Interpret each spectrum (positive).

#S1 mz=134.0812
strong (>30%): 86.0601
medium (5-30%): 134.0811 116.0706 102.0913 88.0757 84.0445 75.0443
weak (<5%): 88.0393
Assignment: Composition C5H12NO3+; not identified further. Retention 0.3 min.
Assigned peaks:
134.0811 C5H12NO3+ precursor
116.0706 C5H10NO2+ loss of H2O
88.0757 C4H10NO+ loss of CH2O2
86.0601 C4H8NO+ loss of CH4O2
84.0445 C4H6NO+ loss of CH6O2
75.0443 C3H7O2+ loss of C2H5NO

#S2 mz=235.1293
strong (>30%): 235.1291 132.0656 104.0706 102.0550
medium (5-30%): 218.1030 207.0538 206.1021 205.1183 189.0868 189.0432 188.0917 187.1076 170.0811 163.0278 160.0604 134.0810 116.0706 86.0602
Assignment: Composition C9H19N2O5+; not identified further. Retention 0.4 min.
Assigned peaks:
235.1291 C9H19N2O5+ precursor
218.1030 C9H16NO5+ loss of NH3
206.1021 C8H16NO5+ loss of CH3N
205.1183 C8H17N2O4+ loss of CH2O
189.0868 C7H13N2O4+ loss of C2H6O
188.0917 C8H14NO4+ loss of CH5NO
187.1076 C8H15N2O3+ loss of CH4O2
170.0811 C8H12NO3+ loss of CH7NO2
160.0604 C6H10NO4+ loss of C3H9NO
134.0810 C5H12NO3+
132.0656 C5H10NO3+
116.0706 C5H10NO2+
104.0706 C4H10NO2+
102.0550 C4H8NO2+
86.0602 C4H8NO+

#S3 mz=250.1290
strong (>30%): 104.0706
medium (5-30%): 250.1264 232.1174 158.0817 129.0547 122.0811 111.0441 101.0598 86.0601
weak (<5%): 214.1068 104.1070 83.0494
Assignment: Ion C10H20NO6+, likely [M+H]+ of C10H19NO6; structure open. Retention 0.4 min.
Assigned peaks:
250.1264 C10H20NO6+ precursor
232.1174 C10H18NO5+ loss of H2O
214.1068 C10H16NO4+ loss of 2 H2O
158.0817 C7H12NO3+ loss of C3H8O3
129.0547 C6H9O3+
122.0811 C4H12NO3+
111.0441 C6H7O2+
104.0706 C4H10NO2+
101.0598 C5H9O2+
86.0601 C4H8NO+

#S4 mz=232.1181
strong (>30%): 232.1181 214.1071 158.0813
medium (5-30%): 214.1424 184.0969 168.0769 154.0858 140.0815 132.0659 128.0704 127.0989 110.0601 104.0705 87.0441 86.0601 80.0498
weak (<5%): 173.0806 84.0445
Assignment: Composition C10H18NO5+; not identified further. Retention 0.5 min.
Assigned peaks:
232.1181 C10H18NO5+ precursor
214.1071 C10H16NO4+ loss of H2O
184.0969 C9H14NO3+ loss of CH4O2
173.0806 C8H13O4+ loss of C2H5NO
158.0813 C7H12NO3+ loss of C3H6O2
154.0858 C8H12NO2+ loss of C2H6O3
132.0659 C5H10NO3+
128.0704 C6H10NO2+
110.0601 C6H8NO+
104.0705 C4H10NO2+
87.0441 C4H7O2+
86.0601 C4H8NO+
84.0445 C4H6NO+
80.0498 C5H6N+

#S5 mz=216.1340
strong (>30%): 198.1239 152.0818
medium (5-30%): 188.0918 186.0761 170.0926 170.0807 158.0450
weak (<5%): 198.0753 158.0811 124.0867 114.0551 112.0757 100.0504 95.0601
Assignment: Ion C9H18N3O3+, likely [M+H]+ of C9H17N3O3; structure open. Retention 0.5 min.
Assigned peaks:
198.1239 C9H16N3O2+ loss of H2O
170.0926 C7H12N3O2+ loss of C2H6O
170.0807 C8H12NO3+ loss of CH6N2
152.0818 C7H10N3O+ loss of C2H8O2

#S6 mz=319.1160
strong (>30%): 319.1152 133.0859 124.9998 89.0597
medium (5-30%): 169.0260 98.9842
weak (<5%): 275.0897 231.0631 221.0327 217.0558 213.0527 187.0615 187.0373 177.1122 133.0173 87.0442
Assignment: Ion C10H24O9P+, likely [M+H]+ of C10H23O9P; structure open. Likely class: Organic phosphoric acids and derivatives. Retention 0.5 min.
Assigned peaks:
319.1152 C10H24O9P+ precursor
169.0260 C4H10O5P+
133.0859 C6H13O3+
124.9998 C2H6O4P+
98.9842 H4O4P+
89.0597 C4H9O2+
Ranked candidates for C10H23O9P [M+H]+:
O=P(O)(O)OCCOCCOCCOCCOCCO (in silico): 22%
something else: 78%

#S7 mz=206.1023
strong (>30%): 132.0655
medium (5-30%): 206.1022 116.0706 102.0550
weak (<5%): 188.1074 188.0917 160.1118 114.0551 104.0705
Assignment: Composition C8H16NO5+; not identified further. Likely class: Carboxylic acids and derivatives. Retention 0.5 min.
Assigned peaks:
206.1022 C8H16NO5+ precursor
188.0917 C8H14NO4+ loss of H2O
132.0655 C5H10NO3+ loss of C3H6O2
116.0706 C5H10NO2+ loss of C3H6O3
102.0550 C4H8NO2+

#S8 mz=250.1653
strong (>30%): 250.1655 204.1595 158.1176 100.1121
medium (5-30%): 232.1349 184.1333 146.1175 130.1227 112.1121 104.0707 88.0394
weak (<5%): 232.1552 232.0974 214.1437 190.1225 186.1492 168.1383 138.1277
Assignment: Ion C11H24NO5+, likely [M+H]+ of C11H23NO5; structure open. Likely class: Carboxylic acids and derivatives. Retention 0.7 min.
Assigned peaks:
250.1655 C11H24NO5+ precursor
232.1552 C11H22NO4+ loss of H2O
214.1437 C11H20NO3+ loss of 2 H2O
204.1595 C10H22NO3+ loss of CH2O2
184.1333 C10H18NO2+ loss of CH6O3
158.1176 C8H16NO2+ loss of C3H8O3
146.1175 C7H16NO2+
138.1277 C9H16N+
130.1227 C7H16NO+
112.1121 C7H14N+
104.0707 C4H10NO2+
100.1121 C6H14N+
88.0394 C3H6NO2+
Ranked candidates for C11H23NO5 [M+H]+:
CCCCCC(NCC(O)C(O)CO)C(=O)O (in silico): 9%
CCCCCC(NC(CO)(CO)CO)C(=O)O (in silico): 3%
something else: 88%

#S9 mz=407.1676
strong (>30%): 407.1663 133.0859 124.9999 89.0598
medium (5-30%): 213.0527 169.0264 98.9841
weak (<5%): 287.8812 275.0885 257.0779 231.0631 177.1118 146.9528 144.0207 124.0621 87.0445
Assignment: Ion C14H32O11P+, likely [M+H]+ of C14H31O11P; structure open. Likely class: Organic phosphoric acids and derivatives. Retention 0.8 min.
Assigned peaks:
407.1663 C14H32O11P+ precursor
213.0527 C6H14O6P+
177.1118 C8H17O4+
169.0264 C4H10O5P+
133.0859 C6H13O3+
124.9999 C2H6O4P+
98.9841 H4O4P+
89.0598 C4H9O2+
Ranked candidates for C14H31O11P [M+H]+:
O=P(O)(O)OCCOCCOCCOCCOCCOCCOCCO (in silico): 20%
something else: 80%

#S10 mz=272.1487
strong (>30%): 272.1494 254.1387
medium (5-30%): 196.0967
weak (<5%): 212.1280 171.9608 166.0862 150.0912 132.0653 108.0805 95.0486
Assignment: Best ion formula, uncertain: C13H22NO5+. Another ion of the same compound would help confirm this. Retention 1.2 min.
Assigned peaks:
272.1494 C13H22NO5+ precursor
254.1387 C13H20NO4+ loss of H2O
196.0967 C10H14NO3+ loss of C3H8O2
166.0862 C9H12NO2+
150.0912 C9H12NO+
132.0653 C5H10NO3+
108.0805 C7H10N+
95.0486 C6H7O+

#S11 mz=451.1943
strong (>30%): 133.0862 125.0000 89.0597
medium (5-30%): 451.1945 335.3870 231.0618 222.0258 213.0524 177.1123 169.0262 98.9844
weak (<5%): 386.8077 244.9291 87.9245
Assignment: Ion C16H36O12P+, likely [M+H]+ of C16H35O12P; structure open. Likely class: Organic phosphoric acids and derivatives. Retention 1.3 min.
Assigned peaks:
451.1945 C16H36O12P+ precursor
231.0618 C6H16O7P+
213.0524 C6H14O6P+
177.1123 C8H17O4+
169.0262 C4H10O5P+
133.0862 C6H13O3+
125.0000 C2H6O4P+
98.9844 H4O4P+
89.0597 C4H9O2+
Ranked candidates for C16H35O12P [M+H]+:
O=P(O)(O)OCCOCCOCCOCCOCCOCCOCCOCCO (in silico): 10%
O=P(O)(OCCOCCOCCOCCO)OCCOCCOCCOCCO (in silico): 6%
something else: 84%

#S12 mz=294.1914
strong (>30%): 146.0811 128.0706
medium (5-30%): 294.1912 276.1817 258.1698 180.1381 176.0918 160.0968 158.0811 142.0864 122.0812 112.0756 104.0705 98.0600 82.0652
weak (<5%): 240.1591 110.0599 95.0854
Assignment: Composition C13H28NO6+; not identified further. Retention 1.9 min.
Assigned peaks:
294.1912 C13H28NO6+ precursor
258.1698 C13H24NO4+ loss of 2 H2O
180.1381 C11H18NO+
176.0918 C7H14NO4+
160.0968 C7H14NO3+
158.0811 C7H12NO3+
146.0811 C6H12NO3+
142.0864 C7H12NO2+
128.0706 C6H10NO2+
122.0812 C4H12NO3+
112.0756 C6H10NO+
104.0705 C4H10NO2+
98.0600 C5H8NO+
82.0652 C5H8N+

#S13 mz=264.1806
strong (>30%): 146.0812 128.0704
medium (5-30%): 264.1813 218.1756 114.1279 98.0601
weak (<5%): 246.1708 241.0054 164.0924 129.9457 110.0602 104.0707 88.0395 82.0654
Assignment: Ion C12H26NO5+, likely [M+H]+ of C12H25NO5; structure open. Retention 1.9 min.
Assigned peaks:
264.1813 C12H26NO5+ precursor
218.1756 C11H24NO3+ loss of CH2O2
146.0812 C6H12NO3+
128.0704 C6H10NO2+
114.1279 C7H16N+
110.0602 C6H8NO+
98.0601 C5H8NO+
82.0654 C5H8N+

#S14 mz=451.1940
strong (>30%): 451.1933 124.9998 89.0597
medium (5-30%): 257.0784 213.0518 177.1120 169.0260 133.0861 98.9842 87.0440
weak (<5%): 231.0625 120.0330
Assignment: Ion C16H36O12P+, likely [M+H]+ of C16H35O12P; structure open. Likely class: Organic phosphoric acids and derivatives. Retention 1.9 min.
Assigned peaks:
451.1933 C16H36O12P+ precursor
257.0784 C8H18O7P+
213.0518 C6H14O6P+
177.1120 C8H17O4+
169.0260 C4H10O5P+
133.0861 C6H13O3+
124.9998 C2H6O4P+
98.9842 H4O4P+
89.0597 C4H9O2+
87.0440 C4H7O2+
Ranked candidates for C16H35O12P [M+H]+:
O=P(O)(O)OCCOCCOCCOCCOCCOCCOCCOCCO (in silico): 10%
O=P(O)(OCCOCCOCCOCCO)OCCOCCOCCOCCO (in silico): 6%
something else: 84%

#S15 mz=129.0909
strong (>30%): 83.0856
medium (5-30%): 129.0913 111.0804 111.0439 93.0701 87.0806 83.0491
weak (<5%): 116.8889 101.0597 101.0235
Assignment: Ion C7H13O2+, likely [M+H]+ of C7H12O2; structure open. Likely class: Lactones. Retention 2.0 min.
Assigned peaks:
129.0913 C7H13O2+ precursor
111.0804 C7H11O+ loss of H2O
101.0597 C5H9O2+ loss of C2H4
93.0701 C7H9+ loss of 2 H2O
87.0806 C5H11O+ loss of C2H2O
83.0856 C6H11+ loss of CH2O2
83.0491 C5H7O+ loss of C2H6O

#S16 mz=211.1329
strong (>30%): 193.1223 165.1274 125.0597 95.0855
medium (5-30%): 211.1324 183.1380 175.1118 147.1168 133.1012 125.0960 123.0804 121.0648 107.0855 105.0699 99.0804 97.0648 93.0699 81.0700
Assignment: Level 3: related to the [M+H-H2O]+ ion of 5-(6-Methyl-6-hydroxyheptyl)furan-2(5H)-one, CC(C)(O)CCCCCC1C=CC(=O)O1, with +O (+15.9949 Da). That gives C12H19O3+. The scaffold is a hypothesis. Retention 2.8 min.
Assigned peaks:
211.1324 C12H19O3+ precursor
193.1223 C12H17O2+ loss of H2O
175.1118 C12H15O+ loss of 2 H2O
165.1274 C11H17O+ loss of CH2O2
147.1168 C11H15+ loss of CH2O2 + H2O
133.1012 C10H13+ loss of C2H6O3
125.0597 C7H9O2+ loss of C5H10O
123.0804 C8H11O+ loss of C4H8O2
121.0648 C8H9O+ loss of C4H10O2
107.0855 C8H11+
105.0699 C8H9+
99.0804 C6H11O+
97.0648 C6H9O+
95.0855 C7H11+
93.0699 C7H9+
81.0700 C6H9+

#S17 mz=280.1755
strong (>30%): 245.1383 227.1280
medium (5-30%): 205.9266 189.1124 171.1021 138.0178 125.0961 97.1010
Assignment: Composition C12H26NO6+; not identified further. Likely class: Hydroxy acids and derivatives. Retention 3.0 min.
Assigned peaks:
245.1383 C12H21O5+ loss of H2O + NH3
227.1280 C12H19O4+ loss of 2 H2O + NH3
189.1124 C9H17O4+ loss of C3H9NO2
171.1021 C9H15O3+
97.1010 C7H13+

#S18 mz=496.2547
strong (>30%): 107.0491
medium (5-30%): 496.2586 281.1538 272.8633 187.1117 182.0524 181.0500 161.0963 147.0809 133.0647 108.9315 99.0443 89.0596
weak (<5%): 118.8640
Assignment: Ion C25H38NO9+, likely [M+NH4]+ of C25H34O9; structure open. Retention 3.2 min.
Assigned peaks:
496.2586 C25H38NO9+ precursor
187.1117 C13H15O+
181.0500 C9H9O4+
161.0963 C11H13O+
147.0809 C10H11O+
133.0647 C9H9O+
107.0491 C7H7O+
99.0443 C5H7O2+
89.0596 C4H9O2+
Ranked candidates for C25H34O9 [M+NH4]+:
OCC1OC(OC(CCc2ccc(O)cc2)CC(O)CCc2ccc(O)cc2)C(O)C(O)C1O: 52%
OCC1OC(OC(CCc2ccc(O)cc2)C(O)CCCc2ccc(O)cc2)C(O)C(O)C1O: 6%
something else: 42%

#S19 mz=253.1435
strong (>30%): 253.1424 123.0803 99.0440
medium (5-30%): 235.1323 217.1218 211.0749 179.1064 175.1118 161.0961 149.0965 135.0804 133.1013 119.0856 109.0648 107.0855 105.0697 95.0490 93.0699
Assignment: Composition C14H21O4+; not identified further. Retention 3.2 min.
Assigned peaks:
253.1424 C14H21O4+ precursor
235.1323 C14H19O3+ loss of H2O
217.1218 C14H17O2+ loss of 2 H2O
179.1064 C11H15O2+ loss of C3H6O2
175.1118 C12H15O+ loss of C2H6O3
161.0961 C11H13O+ loss of C3H8O3
133.1013 C10H13+
123.0803 C8H11O+
119.0856 C9H11+
109.0648 C7H9O+
107.0855 C8H11+
105.0697 C8H9+
99.0440 C5H7O2+
95.0490 C6H7O+
93.0699 C7H9+

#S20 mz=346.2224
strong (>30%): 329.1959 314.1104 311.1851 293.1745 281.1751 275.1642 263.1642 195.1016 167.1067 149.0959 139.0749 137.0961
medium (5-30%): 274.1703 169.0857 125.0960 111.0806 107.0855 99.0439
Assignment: Ion C17H32NO6+, likely [M+NH4]+ of C17H28O6; structure open. Retention 3.3 min.
Assigned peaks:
329.1959 C17H29O6+ loss of NH3
311.1851 C17H27O5+ loss of H2O + NH3
293.1745 C17H25O4+ loss of 2 H2O + NH3
281.1751 C16H25O4+ loss of CH7NO2
275.1642 C17H23O3+ loss of H9NO3
263.1642 C16H23O3+ loss of CH9NO3
169.0857 C9H13O3+
167.1067 C10H15O2+
139.0749 C8H11O2+
137.0961 C9H13O+
111.0806 C7H11O+
107.0855 C8H11+
99.0439 C5H7O2+

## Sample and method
Study organism: Homo sapiens
MS platform: Q Exactive
Sample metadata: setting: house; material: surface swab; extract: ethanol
Study: Homechem LCMS data
Keywords: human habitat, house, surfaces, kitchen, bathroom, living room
